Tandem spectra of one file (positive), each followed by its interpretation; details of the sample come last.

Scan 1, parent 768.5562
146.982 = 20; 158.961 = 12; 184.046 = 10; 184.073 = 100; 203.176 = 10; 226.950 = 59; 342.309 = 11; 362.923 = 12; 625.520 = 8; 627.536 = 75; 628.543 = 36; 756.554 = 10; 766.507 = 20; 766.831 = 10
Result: Ion formula C43H79NO8P+; adduct and structure open. Class: Glycerophospholipids. RT = 9.6 min.
Fragment ions: 628.543 C37H75NO4P+ | 627.536 C41H71O4+ | 184.073 C5H15NO4P+

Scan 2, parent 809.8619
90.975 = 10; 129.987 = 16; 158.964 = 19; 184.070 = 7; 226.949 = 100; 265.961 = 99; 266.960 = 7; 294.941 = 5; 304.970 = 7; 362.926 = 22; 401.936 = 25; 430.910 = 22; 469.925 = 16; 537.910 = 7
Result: Unassigned. RT = 11.9 min

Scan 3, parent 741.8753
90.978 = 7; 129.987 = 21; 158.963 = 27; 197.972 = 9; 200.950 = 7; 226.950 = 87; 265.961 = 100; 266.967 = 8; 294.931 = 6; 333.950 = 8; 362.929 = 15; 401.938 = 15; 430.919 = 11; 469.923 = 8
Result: No confident match or formula. RT = 11.8 min

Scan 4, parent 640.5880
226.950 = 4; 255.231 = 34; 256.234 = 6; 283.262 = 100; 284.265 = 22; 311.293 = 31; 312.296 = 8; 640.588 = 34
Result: Best ion formula, uncertain: C39H78NO5+. RT = 12.1 min.
Fragment ions: 640.588 precursor | 311.293 C20H39O2+ | 283.262 C18H35O2+ | 255.231 C16H31O2+

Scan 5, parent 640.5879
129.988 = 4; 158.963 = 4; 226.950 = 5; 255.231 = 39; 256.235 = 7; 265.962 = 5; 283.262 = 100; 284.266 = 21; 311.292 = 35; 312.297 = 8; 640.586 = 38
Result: Best ion formula, uncertain: C39H78NO5+. RT = 11.6 min.
Fragment ions: 640.586 precursor | 311.292 C20H39O2+ | 283.262 C18H35O2+ | 255.231 C16H31O2+

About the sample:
Organism: Mus musculus
Acquired on: impact
Preparation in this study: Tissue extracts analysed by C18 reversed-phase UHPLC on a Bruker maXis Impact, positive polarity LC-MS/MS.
This injection: material: vagina; method: C18 RP-UHPLC positive maXis Impact
Tags: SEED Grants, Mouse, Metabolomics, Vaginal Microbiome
